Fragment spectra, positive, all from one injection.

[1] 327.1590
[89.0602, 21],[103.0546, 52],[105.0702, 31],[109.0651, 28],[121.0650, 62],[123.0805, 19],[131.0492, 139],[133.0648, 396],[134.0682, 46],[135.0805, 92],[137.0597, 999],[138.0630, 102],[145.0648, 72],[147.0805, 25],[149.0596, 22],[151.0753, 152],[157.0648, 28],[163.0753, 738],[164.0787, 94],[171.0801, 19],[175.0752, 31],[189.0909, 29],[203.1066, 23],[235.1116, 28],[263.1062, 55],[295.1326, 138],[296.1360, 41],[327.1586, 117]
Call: Ion formula C20H23O4+; adduct and structure open. RT = 2.6 min.
Assigned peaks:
327.1586: C20H23O4+ precursor
295.1326: C19H19O3+ (loss of CH4O)
263.1062: C18H15O2+ (loss of C2H8O2)
163.0753: C10H11O2+ (loss of C10H12O2)
151.0753: C9H11O2+ (loss of C11H12O2)
145.0648: C10H9O+ (loss of C10H14O3)
137.0597: C8H9O2+ (loss of C12H14O2)
135.0805: C9H11O+ (loss of C11H12O3)
133.0648: C9H9O+ (loss of C11H14O3)
131.0492: C9H7O+ (loss of C11H16O3)
121.0650: C8H9O+
103.0546: C8H7+

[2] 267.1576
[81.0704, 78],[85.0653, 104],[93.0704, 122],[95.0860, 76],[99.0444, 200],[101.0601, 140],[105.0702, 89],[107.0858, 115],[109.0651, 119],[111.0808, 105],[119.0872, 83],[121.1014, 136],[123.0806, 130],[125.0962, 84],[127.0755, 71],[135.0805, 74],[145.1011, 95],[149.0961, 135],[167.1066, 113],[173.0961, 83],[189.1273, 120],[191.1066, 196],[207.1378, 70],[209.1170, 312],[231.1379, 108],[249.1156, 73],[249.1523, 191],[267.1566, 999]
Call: Unknown. RT = 2.7 min

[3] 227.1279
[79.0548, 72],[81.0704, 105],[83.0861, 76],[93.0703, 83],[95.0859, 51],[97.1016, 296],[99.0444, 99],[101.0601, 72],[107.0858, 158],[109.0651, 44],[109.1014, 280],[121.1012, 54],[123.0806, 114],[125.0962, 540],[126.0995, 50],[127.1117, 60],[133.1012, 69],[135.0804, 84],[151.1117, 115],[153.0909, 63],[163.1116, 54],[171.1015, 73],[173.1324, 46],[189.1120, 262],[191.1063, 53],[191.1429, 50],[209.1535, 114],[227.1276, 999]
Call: Ion formula C12H19O4+; adduct and structure open. RT = 2.7 min.
Assigned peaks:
227.1276: C12H19O4+ precursor
191.1063: C12H15O2+ (loss of 2 H2O)
189.1120: C9H17O4+ (loss of C3H2)
171.1015: C9H15O3+ (loss of C3H4O)
163.1116: C11H15O+ (loss of CH2O2 + H2O)
153.0909: C9H13O2+ (loss of C3H6O2)
151.1117: C10H15O+ (loss of C2H4O3)
135.0804: C9H11O+ (loss of C3H8O3)
127.1117: C8H15O+ (loss of C4H4O3)
125.0962: C8H13O+ (loss of C4H6O3)
123.0806: C8H11O+ (loss of C4H8O3)
121.1012: C9H13+ (loss of C3H6O4)
109.1014: C8H13+ (loss of C4H6O4)
109.0651: C7H9O+ (loss of C5H10O3)
107.0858: C8H11+ (loss of C4H8O4)
101.0601: C5H9O2+ (loss of C7H10O2)
99.0444: C5H7O2+ (loss of C7H12O2)
97.1016: C7H13+ (loss of C5H6O4)
95.0859: C7H11+ (loss of C5H8O4)
93.0703: C7H9+ (loss of C5H10O4)
83.0861: C6H11+ (loss of C6H8O4)
81.0704: C6H9+ (loss of C6H10O4)
79.0548: C6H7+ (loss of C6H12O4)

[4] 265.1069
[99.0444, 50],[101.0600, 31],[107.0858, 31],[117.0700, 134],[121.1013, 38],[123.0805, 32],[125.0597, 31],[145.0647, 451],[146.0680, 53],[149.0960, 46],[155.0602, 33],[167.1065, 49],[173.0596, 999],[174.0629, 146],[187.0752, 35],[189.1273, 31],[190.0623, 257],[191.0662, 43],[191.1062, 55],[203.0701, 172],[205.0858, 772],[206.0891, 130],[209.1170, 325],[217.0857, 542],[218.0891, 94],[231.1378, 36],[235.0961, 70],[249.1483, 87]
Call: Ion formula C14H17O5+; adduct and structure open. RT = 2.7 min.
Assigned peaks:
235.0961: C13H15O4+ (loss of CH2O)
217.0857: C13H13O3+ (loss of CH4O2)
209.1170: C12H17O3+ (loss of C2O2)
205.0858: C12H13O3+ (loss of C2H4O2)
203.0701: C12H11O3+ (loss of C2H6O2)
191.1062: C12H15O2+ (loss of C2H2O3)
190.0623: C11H10O3+•
173.0596: C11H9O2+ (loss of C3H8O3)
167.1065: C10H15O2+ (loss of C4H2O3)
149.0960: C10H13O+ (loss of C4H4O4)
145.0647: C10H9O+ (loss of C4H8O4)
117.0700: C9H9+ (loss of C5H8O5)
99.0444: C5H7O2+ (loss of C9H10O3)

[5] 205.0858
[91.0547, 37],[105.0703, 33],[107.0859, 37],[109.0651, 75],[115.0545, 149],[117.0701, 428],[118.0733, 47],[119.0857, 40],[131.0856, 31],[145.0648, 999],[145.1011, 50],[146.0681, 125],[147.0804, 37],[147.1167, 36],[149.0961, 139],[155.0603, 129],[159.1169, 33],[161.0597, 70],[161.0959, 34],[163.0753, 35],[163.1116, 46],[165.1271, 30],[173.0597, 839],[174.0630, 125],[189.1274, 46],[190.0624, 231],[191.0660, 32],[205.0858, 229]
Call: Level 3: related to the [M+H-H2O]+ ion of Sinapyl alcohol, COc1cc(C=CCO)cc(OC)c1O, with +C (+12.0000 Da). Ion formula C12H13O3+. The link is tentative. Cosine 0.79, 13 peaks. Co-elutes with scan 4, which gives this ion as a fragment: possibly formed in the source. RT = 2.7 min.
Assigned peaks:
205.0858: C12H13O3+ precursor
190.0624: C11H10O3+•
173.0597: C11H9O2+ (loss of CH4O)
161.0597: C10H9O2+ (loss of C2H4O)
147.0804: C10H11O+ (loss of C2H2O2)
145.0648: C10H9O+ (loss of C2H4O2)
131.0856: C10H11+ (loss of C2H2O3)
119.0857: C9H11+ (loss of C3H2O3)
117.0701: C9H9+ (loss of C3H4O3)
115.0545: C9H7+ (loss of C3H6O3)
109.0651: C7H9O+ (loss of C5H4O2)
107.0859: C8H11+ (loss of C4H2O3)
105.0703: C8H9+ (loss of C4H4O3)
91.0547: C7H7+ (loss of C5H6O3)

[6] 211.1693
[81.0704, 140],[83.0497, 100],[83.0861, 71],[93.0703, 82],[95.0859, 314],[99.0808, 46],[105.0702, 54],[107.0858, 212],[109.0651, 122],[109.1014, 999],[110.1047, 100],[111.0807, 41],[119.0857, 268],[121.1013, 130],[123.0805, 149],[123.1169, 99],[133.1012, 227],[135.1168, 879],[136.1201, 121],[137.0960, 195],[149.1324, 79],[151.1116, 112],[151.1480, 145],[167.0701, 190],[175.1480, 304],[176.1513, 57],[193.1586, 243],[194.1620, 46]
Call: Ion formula C13H23O2+; adduct and structure open. RT = 2.8 min.
Assigned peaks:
193.1586: C13H21O+ (loss of H2O)
175.1480: C13H19+ (loss of 2 H2O)
151.1480: C11H19+ (loss of C2H4O2)
151.1116: C10H15O+ (loss of C3H8O)
149.1324: C11H17+ (loss of C2H6O2)
137.0960: C9H13O+ (loss of C4H10O)
135.1168: C10H15+ (loss of C3H8O2)
123.1169: C9H15+ (loss of C4H8O2)
123.0805: C8H11O+ (loss of C5H12O)
121.1013: C9H13+ (loss of C4H10O2)
111.0807: C7H11O+ (loss of C6H12O)
109.1014: C8H13+ (loss of C5H10O2)
109.0651: C7H9O+ (loss of C6H14O)
107.0858: C8H11+ (loss of C5H12O2)
105.0702: C8H9+ (loss of C5H14O2)
99.0808: C6H11O+ (loss of C7H12O)
95.0859: C7H11+ (loss of C6H12O2)
93.0703: C7H9+ (loss of C6H14O2)
83.0861: C6H11+ (loss of C7H12O2)
83.0497: C5H7O+ (loss of C8H16O)
81.0704: C6H9+ (loss of C7H14O2)

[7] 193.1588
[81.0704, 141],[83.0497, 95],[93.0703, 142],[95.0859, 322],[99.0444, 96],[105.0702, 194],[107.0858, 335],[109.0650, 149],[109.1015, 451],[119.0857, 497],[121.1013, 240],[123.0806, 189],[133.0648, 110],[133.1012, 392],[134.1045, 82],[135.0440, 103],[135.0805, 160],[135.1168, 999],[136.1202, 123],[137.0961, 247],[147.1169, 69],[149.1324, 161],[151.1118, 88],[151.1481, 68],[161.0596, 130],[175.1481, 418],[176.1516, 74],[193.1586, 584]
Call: Ion formula C13H21O+; adduct and structure open. RT = 2.8 min.
Assigned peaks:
193.1586: C13H21O+ precursor
175.1481: C13H19+ (loss of H2O)
151.1481: C11H19+ (loss of C2H2O)
151.1118: C10H15O+ (loss of C3H6)
149.1324: C11H17+ (loss of C2H4O)
147.1169: C11H15+ (loss of C2H6O)
137.0961: C9H13O+ (loss of C4H8)
135.1168: C10H15+ (loss of C3H6O)
135.0805: C9H11O+ (loss of C4H10)
123.0806: C8H11O+ (loss of C5H10)
121.1013: C9H13+ (loss of C4H8O)
119.0857: C9H11+ (loss of C4H10O)
109.1015: C8H13+ (loss of C5H8O)
109.0650: C7H9O+ (loss of C6H12)
107.0858: C8H11+ (loss of C5H10O)
105.0702: C8H9+ (loss of C5H12O)
95.0859: C7H11+ (loss of C6H10O)
93.0703: C7H9+ (loss of C6H12O)
83.0497: C5H7O+ (loss of C8H14)
81.0704: C6H9+ (loss of C7H12O)

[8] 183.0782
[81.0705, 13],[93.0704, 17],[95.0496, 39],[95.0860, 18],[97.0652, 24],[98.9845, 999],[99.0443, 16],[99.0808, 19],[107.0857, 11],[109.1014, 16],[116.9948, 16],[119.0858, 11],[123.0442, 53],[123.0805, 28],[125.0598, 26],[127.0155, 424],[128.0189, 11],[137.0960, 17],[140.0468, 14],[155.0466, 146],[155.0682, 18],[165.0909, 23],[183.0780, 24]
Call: C6H15O4P, seen as [M+H]+; assigned to Triethyl phosphate, CCOP(=O)(OCC)OCC. Likely class: Organic phosphoric acids and derivatives. RT = 2.8 min.
Chance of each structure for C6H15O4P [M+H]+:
Triethyl phosphate, CCOP(=O)(OCC)OCC 97%
other 3%
Assigned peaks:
183.0780: C6H16O4P+ precursor
155.0466: C4H12O4P+ (loss of C2H4)
127.0155: C2H8O4P+ (loss of C4H8)
98.9845: H4O4P+ (loss of C6H12)

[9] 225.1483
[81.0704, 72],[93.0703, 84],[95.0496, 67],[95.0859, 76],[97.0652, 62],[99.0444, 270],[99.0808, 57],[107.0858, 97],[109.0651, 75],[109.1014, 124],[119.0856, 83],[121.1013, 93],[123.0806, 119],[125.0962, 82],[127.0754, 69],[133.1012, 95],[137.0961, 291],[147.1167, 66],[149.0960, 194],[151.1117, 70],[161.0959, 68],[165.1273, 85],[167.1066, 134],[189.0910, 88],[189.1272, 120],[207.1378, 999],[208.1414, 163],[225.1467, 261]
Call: Likely formula C13H20O3 ([M+H]+, ion C13H21O3+). RT = 2.8 min.
Assigned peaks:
225.1467: C13H21O3+ precursor
207.1378: C13H19O2+ (loss of H2O)
189.1272: C13H17O+ (loss of 2 H2O)
167.1066: C10H15O2+ (loss of C3H6O)
165.1273: C11H17O+ (loss of C2H4O2)
161.0959: C11H13O+ (loss of C2H8O2)
151.1117: C10H15O+ (loss of C3H6O2)
149.0960: C10H13O+ (loss of C3H8O2)
147.1167: C11H15+ (loss of C2H6O3)
137.0961: C9H13O+ (loss of C4H8O2)
127.0754: C7H11O2+ (loss of C6H10O)
125.0962: C8H13O+ (loss of C5H8O2)
123.0806: C8H11O+ (loss of C5H10O2)
121.1013: C9H13+ (loss of C4H8O3)
119.0856: C9H11+ (loss of C4H10O3)
109.1014: C8H13+ (loss of C5H8O3)
109.0651: C7H9O+ (loss of C6H12O2)
107.0858: C8H11+ (loss of C5H10O3)
99.0808: C6H11O+ (loss of C7H10O2)
99.0444: C5H7O2+ (loss of C8H14O)
97.0652: C6H9O+ (loss of C7H12O2)
95.0859: C7H11+ (loss of C6H10O3)
95.0496: C6H7O+ (loss of C7H14O2)
93.0703: C7H9+ (loss of C6H12O3)
81.0704: C6H9+ (loss of C7H12O3)

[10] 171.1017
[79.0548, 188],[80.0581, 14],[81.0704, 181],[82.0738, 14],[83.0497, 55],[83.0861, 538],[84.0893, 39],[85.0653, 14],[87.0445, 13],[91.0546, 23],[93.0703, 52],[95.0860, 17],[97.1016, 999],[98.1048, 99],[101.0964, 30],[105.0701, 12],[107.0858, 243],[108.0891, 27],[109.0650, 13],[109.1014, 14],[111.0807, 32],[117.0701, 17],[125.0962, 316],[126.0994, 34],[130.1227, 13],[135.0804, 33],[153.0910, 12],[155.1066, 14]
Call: Ion formula C9H15O3+; adduct and structure open. RT = 2.8 min.
Assigned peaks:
125.0962: C8H13O+ (loss of CH2O2)
107.0858: C8H11+ (loss of CH2O2 + H2O)
97.1016: C7H13+ (loss of C2H2O3)
93.0703: C7H9+ (loss of C2H6O3)
83.0861: C6H11+ (loss of C3H4O3)
83.0497: C5H7O+ (loss of C4H8O2)
81.0704: C6H9+ (loss of C3H6O3)
79.0548: C6H7+ (loss of C3H8O3)

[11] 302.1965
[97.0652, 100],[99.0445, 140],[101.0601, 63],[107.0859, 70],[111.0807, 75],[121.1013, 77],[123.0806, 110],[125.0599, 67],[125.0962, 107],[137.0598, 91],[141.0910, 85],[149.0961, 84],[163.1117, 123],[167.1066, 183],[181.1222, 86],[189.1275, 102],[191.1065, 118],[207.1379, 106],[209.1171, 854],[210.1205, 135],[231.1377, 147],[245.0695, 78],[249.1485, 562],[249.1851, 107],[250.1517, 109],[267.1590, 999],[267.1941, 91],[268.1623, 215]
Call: Likely formula C15H24O5 ([M+NH4]+, ion C15H28NO5+). RT = 2.8 min.
Assigned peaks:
267.1590: C15H23O4+ (loss of H2O + NH3)
249.1485: C15H21O3+ (loss of 2 H2O + NH3)
231.1377: C15H19O2+ (loss of H9NO3)
209.1171: C12H17O3+ (loss of C3H11NO2)
207.1379: C13H19O2+ (loss of C2H9NO3)
191.1065: C12H15O2+ (loss of C3H13NO3)
189.1275: C13H17O+ (loss of C2H11NO4)
181.1222: C11H17O2+ (loss of C4H11NO3)
167.1066: C10H15O2+ (loss of C5H13NO3)
163.1117: C11H15O+ (loss of C4H13NO4)
149.0961: C10H13O+ (loss of C5H15NO4)
141.0910: C8H13O2+ (loss of C7H15NO3)
137.0598: C8H9O2+ (loss of C7H19NO3)
125.0962: C8H13O+ (loss of C7H15NO4)
125.0599: C7H9O2+ (loss of C8H19NO3)
123.0806: C8H11O+ (loss of C7H17NO4)
121.1013: C9H13+ (loss of C6H15NO5)
111.0807: C7H11O+ (loss of C8H17NO4)
107.0859: C8H11+ (loss of C7H17NO5)
101.0601: C5H9O2+
99.0445: C5H7O2+
97.0652: C6H9O+

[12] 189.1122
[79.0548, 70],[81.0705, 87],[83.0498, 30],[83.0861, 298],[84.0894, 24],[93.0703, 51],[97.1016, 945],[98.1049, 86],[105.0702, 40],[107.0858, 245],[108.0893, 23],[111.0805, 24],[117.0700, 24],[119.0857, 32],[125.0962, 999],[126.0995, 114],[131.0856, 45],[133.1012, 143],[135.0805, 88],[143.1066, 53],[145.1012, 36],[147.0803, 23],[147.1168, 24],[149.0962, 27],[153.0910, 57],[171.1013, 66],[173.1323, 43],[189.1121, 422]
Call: Likely formula C9H16O4 ([M+H]+, ion C9H17O4+). Likely class: Fatty Acyls. RT = 2.8 min.
Chance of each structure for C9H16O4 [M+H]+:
Azelaic acid, O=C(O)CCCCCCCC(=O)O 50%
3-ethylheptanedioic acid, CCC(CCCC(=O)O)CC(=O)O 3%
3,4-dimethylheptanedioic acid, CC(CCC(=O)O)C(C)CC(=O)O 3%
other 44%
Assigned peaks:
189.1121: C9H17O4+ precursor
171.1013: C9H15O3+ (loss of H2O)
153.0910: C9H13O2+ (loss of 2 H2O)
143.1066: C8H15O2+ (loss of CH2O2)
135.0805: C9H11O+ (loss of 3 H2O)
125.0962: C8H13O+ (loss of CH2O2 + H2O)
107.0858: C8H11+ (loss of CH6O4)
105.0702: C8H9+ (loss of CH8O4)
97.1016: C7H13+ (loss of C2H4O4)
93.0703: C7H9+ (loss of C2H8O4)
83.0861: C6H11+ (loss of C3H6O4)
81.0705: C6H9+ (loss of C3H8O4)
79.0548: C6H7+ (loss of C3H10O4)

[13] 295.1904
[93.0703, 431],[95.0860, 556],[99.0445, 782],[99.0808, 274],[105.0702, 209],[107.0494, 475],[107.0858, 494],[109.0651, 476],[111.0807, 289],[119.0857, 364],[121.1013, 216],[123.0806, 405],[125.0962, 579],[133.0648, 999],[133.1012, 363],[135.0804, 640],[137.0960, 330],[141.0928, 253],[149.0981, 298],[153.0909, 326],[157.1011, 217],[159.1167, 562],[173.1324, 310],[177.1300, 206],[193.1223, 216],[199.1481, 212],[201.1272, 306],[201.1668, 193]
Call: Likely formula C17H26O4 ([M+H]+, ion C17H27O4+). RT = 2.8 min.
Assigned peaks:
201.1272: C14H17O+ (loss of C3H10O3)
199.1481: C15H19+ (loss of C2H8O4)
193.1223: C12H17O2+ (loss of C5H10O2)
173.1324: C13H17+ (loss of C4H10O4)
159.1167: C12H15+ (loss of C5H12O4)
157.1011: C12H13+ (loss of C5H14O4)
153.0909: C9H13O2+ (loss of C8H14O2)
137.0960: C9H13O+ (loss of C8H14O3)
135.0804: C9H11O+ (loss of C8H16O3)
133.0648: C9H9O+ (loss of C8H18O3)
125.0962: C8H13O+ (loss of C9H14O3)
123.0806: C8H11O+ (loss of C9H16O3)
121.1013: C9H13+ (loss of C8H14O4)
119.0857: C9H11+ (loss of C8H16O4)
111.0807: C7H11O+ (loss of C10H16O3)
109.0651: C7H9O+ (loss of C10H18O3)
107.0858: C8H11+ (loss of C9H16O4)
107.0494: C7H7O+ (loss of C10H20O3)
105.0702: C8H9+ (loss of C9H18O4)
99.0808: C6H11O+ (loss of C11H16O3)
99.0445: C5H7O2+ (loss of C12H20O2)
95.0860: C7H11+
93.0703: C7H9+

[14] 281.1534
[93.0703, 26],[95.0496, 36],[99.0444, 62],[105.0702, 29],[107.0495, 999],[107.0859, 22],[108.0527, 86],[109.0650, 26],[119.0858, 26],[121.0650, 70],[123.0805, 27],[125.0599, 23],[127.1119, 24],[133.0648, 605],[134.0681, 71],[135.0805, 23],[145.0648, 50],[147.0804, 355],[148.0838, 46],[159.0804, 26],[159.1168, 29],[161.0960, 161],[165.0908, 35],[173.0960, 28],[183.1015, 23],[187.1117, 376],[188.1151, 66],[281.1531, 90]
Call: Ion formula C19H21O2+; adduct and structure open. RT = 2.9 min.
Assigned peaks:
281.1531: C19H21O2+ precursor
187.1117: C13H15O+ (loss of C6H6O)
161.0960: C11H13O+ (loss of C8H8O)
147.0804: C10H11O+ (loss of C9H10O)
145.0648: C10H9O+ (loss of C9H12O)
133.0648: C9H9O+ (loss of C10H12O)
121.0650: C8H9O+ (loss of C11H12O)
107.0495: C7H7O+ (loss of C12H14O)
99.0444: C5H7O2+ (loss of C14H14)

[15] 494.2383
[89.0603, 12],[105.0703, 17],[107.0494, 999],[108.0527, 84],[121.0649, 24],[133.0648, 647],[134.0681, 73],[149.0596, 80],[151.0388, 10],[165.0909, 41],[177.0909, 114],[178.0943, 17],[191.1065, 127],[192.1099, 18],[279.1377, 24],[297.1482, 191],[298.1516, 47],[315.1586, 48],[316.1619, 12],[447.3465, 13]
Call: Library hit: 1,7-bis(4-hydroxyphenyl)-5-[(2R,3R,4S,5S,6R)-3,4,5-trihydroxy-6-(hydroxymethyl)oxan-2-yl]oxyheptan-3-one; C25H32O9; [M+NH4]+; O=C(CCc1ccc(O)cc1)CC(CCc1ccc(O)cc1)OC1OC(CO)C(O)C(O)C1O. No standard was run, so an isomer is possible. (Phenylpropanoids and polyketides > Diarylheptanoids). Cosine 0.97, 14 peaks. RT = 2.9 min.
Assigned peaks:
315.1586: C19H23O4+ (loss of C6H13NO5)
297.1482: C19H21O3+ (loss of C6H15NO6)
191.1065: C12H15O2+
177.0909: C11H13O2+
165.0909: C10H13O2+
149.0596: C9H9O2+
133.0648: C9H9O+
121.0649: C8H9O+
107.0494: C7H7O+
105.0703: C8H9+

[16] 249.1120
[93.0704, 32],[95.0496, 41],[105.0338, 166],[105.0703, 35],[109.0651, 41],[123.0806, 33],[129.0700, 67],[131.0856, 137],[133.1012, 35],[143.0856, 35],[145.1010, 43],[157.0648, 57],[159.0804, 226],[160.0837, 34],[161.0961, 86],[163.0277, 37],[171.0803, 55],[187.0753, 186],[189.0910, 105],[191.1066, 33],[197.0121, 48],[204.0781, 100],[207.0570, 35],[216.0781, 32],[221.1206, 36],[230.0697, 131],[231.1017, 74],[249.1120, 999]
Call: Ion formula C14H17O4+; adduct and structure open. RT = 3.0 min.
Assigned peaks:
249.1120: C14H17O4+ precursor
231.1017: C14H15O3+ (loss of H2O)
216.0781: C13H12O3+•
204.0781: C12H12O3+•
191.1066: C12H15O2+ (loss of C2H2O2)
189.0910: C12H13O2+ (loss of C2H4O2)
187.0753: C12H11O2+ (loss of C2H6O2)
171.0803: C12H11O+ (loss of C2H6O3)
161.0961: C11H13O+ (loss of C3H4O3)
159.0804: C11H11O+ (loss of C3H6O3)
157.0648: C11H9O+ (loss of C3H8O3)
145.1010: C11H13+ (loss of C3H4O4)
143.0856: C11H11+ (loss of C3H6O4)
131.0856: C10H11+ (loss of C4H6O4)
129.0700: C10H9+ (loss of C4H8O4)
123.0806: C8H11O+ (loss of C6H6O3)
109.0651: C7H9O+ (loss of C7H8O3)
105.0703: C8H9+ (loss of C6H8O4)
105.0338: C7H5O+ (loss of C7H12O3)
95.0496: C6H7O+ (loss of C8H10O3)
93.0704: C7H9+ (loss of C7H8O4)

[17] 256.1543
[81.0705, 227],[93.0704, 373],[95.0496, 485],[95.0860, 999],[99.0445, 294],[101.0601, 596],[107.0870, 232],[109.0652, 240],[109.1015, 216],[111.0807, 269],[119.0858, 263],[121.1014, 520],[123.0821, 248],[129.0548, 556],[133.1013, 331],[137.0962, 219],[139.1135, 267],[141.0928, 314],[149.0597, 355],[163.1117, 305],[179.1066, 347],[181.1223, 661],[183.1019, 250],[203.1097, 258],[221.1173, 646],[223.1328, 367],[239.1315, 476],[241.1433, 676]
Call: Ion formula C13H22NO4+; adduct and structure open. RT = 3.0 min.
Assigned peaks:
221.1173: C13H17O3+ (loss of H2O + NH3)
183.1019: C10H15O3+ (loss of C3H7NO)
181.1223: C11H17O2+ (loss of C2H5NO2)
179.1066: C11H15O2+ (loss of C2H7NO2)
163.1117: C11H15O+ (loss of C2H7NO3)
137.0962: C9H13O+ (loss of C4H9NO3)
129.0548: C6H9O3+ (loss of C7H13NO)
121.1014: C9H13+ (loss of C4H9NO4)
119.0858: C9H11+ (loss of C4H11NO4)
111.0807: C7H11O+ (loss of C6H11NO3)
109.1015: C8H13+ (loss of C5H9NO4)
109.0652: C7H9O+ (loss of C6H13NO3)
101.0601: C5H9O2+ (loss of C8H13NO2)
99.0445: C5H7O2+ (loss of C8H15NO2)
95.0860: C7H11+ (loss of C6H11NO4)
95.0496: C6H7O+ (loss of C7H15NO3)
93.0704: C7H9+ (loss of C6H13NO4)
81.0705: C6H9+ (loss of C7H13NO4)

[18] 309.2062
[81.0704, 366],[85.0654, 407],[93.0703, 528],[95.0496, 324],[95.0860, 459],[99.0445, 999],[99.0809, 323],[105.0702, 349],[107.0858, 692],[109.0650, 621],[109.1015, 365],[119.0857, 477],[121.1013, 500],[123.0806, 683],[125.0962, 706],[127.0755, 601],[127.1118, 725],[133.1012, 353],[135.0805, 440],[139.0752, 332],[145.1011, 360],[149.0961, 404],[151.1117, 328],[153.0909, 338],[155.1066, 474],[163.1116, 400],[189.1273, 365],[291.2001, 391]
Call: Ion formula C18H29O4+; adduct and structure open. RT = 3.0 min.
Assigned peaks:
189.1273: C13H17O+ (loss of C5H12O3)
163.1116: C11H15O+ (loss of C7H14O3)
155.1066: C9H15O2+ (loss of C9H14O2)
153.0909: C9H13O2+ (loss of C9H16O2)
151.1117: C10H15O+ (loss of C8H14O3)
149.0961: C10H13O+ (loss of C8H16O3)
145.1011: C11H13+ (loss of C7H16O4)
139.0752: C8H11O2+ (loss of C10H18O2)
135.0805: C9H11O+ (loss of C9H18O3)
127.1118: C8H15O+ (loss of C10H14O3)
127.0755: C7H11O2+ (loss of C11H18O2)
125.0962: C8H13O+ (loss of C10H16O3)
123.0806: C8H11O+ (loss of C10H18O3)
121.1013: C9H13+ (loss of C9H16O4)
119.0857: C9H11+ (loss of C9H18O4)
109.1015: C8H13+
109.0650: C7H9O+
107.0858: C8H11+
105.0702: C8H9+
99.0809: C6H11O+
99.0445: C5H7O2+
95.0860: C7H11+
95.0496: C6H7O+
93.0703: C7H9+
85.0654: C5H9O+
81.0704: C6H9+

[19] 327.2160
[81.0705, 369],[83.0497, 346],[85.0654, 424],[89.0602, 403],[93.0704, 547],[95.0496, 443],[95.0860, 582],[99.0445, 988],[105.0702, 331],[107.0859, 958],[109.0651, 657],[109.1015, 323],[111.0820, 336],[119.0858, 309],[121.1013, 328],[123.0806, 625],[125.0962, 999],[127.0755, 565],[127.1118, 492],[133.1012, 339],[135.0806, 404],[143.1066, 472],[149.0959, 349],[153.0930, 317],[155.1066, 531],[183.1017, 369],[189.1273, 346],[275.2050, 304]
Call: Likely formula C18H30O5 ([M+H]+, ion C18H31O5+). RT = 3.1 min.
Assigned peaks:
183.1017: C10H15O3+ (loss of C8H16O2)
155.1066: C9H15O2+ (loss of C9H16O3)
149.0959: C10H13O+ (loss of C8H18O4)
143.1066: C8H15O2+ (loss of C10H16O3)
135.0806: C9H11O+ (loss of C9H20O4)
127.1118: C8H15O+
127.0755: C7H11O2+
125.0962: C8H13O+
123.0806: C8H11O+
121.1013: C9H13+
119.0858: C9H11+
109.1015: C8H13+
109.0651: C7H9O+
107.0859: C8H11+
105.0702: C8H9+
99.0445: C5H7O2+
95.0860: C7H11+
95.0496: C6H7O+
93.0704: C7H9+
85.0654: C5H9O+
83.0497: C5H7O+
81.0705: C6H9+

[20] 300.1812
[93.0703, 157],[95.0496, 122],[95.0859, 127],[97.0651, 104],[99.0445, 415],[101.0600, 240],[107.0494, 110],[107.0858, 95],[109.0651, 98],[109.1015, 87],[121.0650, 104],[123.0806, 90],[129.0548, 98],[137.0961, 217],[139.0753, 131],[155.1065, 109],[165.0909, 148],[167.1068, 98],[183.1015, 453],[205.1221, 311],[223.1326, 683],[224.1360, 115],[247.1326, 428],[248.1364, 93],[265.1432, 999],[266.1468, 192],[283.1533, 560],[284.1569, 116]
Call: Likely formula C15H22O5 ([M+NH4]+, ion C15H26NO5+). RT = 3.1 min.
Assigned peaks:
283.1533: C15H23O5+ (loss of NH3)
265.1432: C15H21O4+ (loss of H2O + NH3)
247.1326: C15H19O3+ (loss of 2 H2O + NH3)
223.1326: C13H19O3+ (loss of C2H7NO2)
205.1221: C13H17O2+ (loss of C2H9NO3)
183.1015: C10H15O3+ (loss of C5H11NO2)
167.1068: C10H15O2+ (loss of C5H11NO3)
165.0909: C10H13O2+ (loss of C5H13NO3)
155.1065: C9H15O2+ (loss of C6H11NO3)
139.0753: C8H11O2+ (loss of C7H15NO3)
137.0961: C9H13O+ (loss of C6H13NO4)
129.0548: C6H9O3+ (loss of C9H17NO2)
123.0806: C8H11O+ (loss of C7H15NO4)
121.0650: C8H9O+ (loss of C7H17NO4)
109.1015: C8H13+ (loss of C7H13NO5)
109.0651: C7H9O+ (loss of C8H17NO4)
107.0858: C8H11+ (loss of C7H15NO5)
107.0494: C7H7O+ (loss of C8H19NO4)
101.0600: C5H9O2+ (loss of C10H17NO3)
99.0445: C5H7O2+
97.0651: C6H9O+
95.0859: C7H11+
95.0496: C6H7O+
93.0703: C7H9+

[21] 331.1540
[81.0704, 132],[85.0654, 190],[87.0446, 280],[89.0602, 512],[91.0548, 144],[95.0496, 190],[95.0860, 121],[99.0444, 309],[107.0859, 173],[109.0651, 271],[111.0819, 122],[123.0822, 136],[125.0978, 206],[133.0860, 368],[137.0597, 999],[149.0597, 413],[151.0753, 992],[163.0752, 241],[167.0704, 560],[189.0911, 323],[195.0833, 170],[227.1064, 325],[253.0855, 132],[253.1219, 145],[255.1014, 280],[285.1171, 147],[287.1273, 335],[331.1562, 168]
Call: Likely formula C19H22O5 ([M+H]+, ion C19H23O5+). RT = 3.1 min.
Assigned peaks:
331.1562: C19H23O5+ precursor
287.1273: C17H19O4+ (loss of C2H4O)
255.1014: C16H15O3+ (loss of C3H8O2)
253.1219: C17H17O2+ (loss of C2H6O3)
253.0855: C16H13O3+ (loss of C3H10O2)
227.1064: C15H15O2+ (loss of C4H8O3)
189.0911: C12H13O2+ (loss of C7H10O3)
167.0704: C9H11O3+ (loss of C10H12O2)
163.0752: C10H11O2+ (loss of C9H12O3)
151.0753: C9H11O2+ (loss of C10H12O3)
149.0597: C9H9O2+ (loss of C10H14O3)
137.0597: C8H9O2+ (loss of C11H14O3)
109.0651: C7H9O+
107.0859: C8H11+
99.0444: C5H7O2+
95.0860: C7H11+
95.0496: C6H7O+
91.0548: C7H7+
87.0446: C4H7O2+
85.0654: C5H9O+
81.0704: C6H9+

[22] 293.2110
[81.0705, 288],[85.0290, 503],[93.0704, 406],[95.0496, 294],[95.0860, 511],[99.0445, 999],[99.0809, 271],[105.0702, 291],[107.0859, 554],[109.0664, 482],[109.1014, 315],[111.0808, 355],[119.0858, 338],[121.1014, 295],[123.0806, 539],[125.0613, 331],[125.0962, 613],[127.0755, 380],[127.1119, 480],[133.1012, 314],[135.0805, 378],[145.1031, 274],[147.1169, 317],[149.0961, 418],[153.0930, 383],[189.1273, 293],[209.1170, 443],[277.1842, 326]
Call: Ion formula C18H29O3+; adduct and structure open. RT = 3.1 min.
Assigned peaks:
209.1170: C12H17O3+ (loss of C6H12)
189.1273: C13H17O+ (loss of C5H12O2)
149.0961: C10H13O+ (loss of C8H16O2)
147.1169: C11H15+ (loss of C7H14O3)
135.0805: C9H11O+ (loss of C9H18O2)
127.1119: C8H15O+ (loss of C10H14O2)
127.0755: C7H11O2+ (loss of C11H18O)
125.0962: C8H13O+ (loss of C10H16O2)
123.0806: C8H11O+ (loss of C10H18O2)
121.1014: C9H13+ (loss of C9H16O3)
119.0858: C9H11+ (loss of C9H18O3)
111.0808: C7H11O+ (loss of C11H18O2)
109.1014: C8H13+ (loss of C10H16O3)
107.0859: C8H11+ (loss of C10H18O3)
105.0702: C8H9+ (loss of C10H20O3)
99.0809: C6H11O+ (loss of C12H18O2)
99.0445: C5H7O2+ (loss of C13H22O)
95.0860: C7H11+ (loss of C11H18O3)
95.0496: C6H7O+ (loss of C12H22O2)
93.0704: C7H9+
85.0290: C4H5O2+
81.0705: C6H9+

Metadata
Listed for the study as a whole: Homo sapiens, environmental samples
Instrument: Orbitrap (Q-Exactive)
Study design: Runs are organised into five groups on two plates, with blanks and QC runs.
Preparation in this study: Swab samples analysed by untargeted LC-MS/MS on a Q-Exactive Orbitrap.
Material: swab
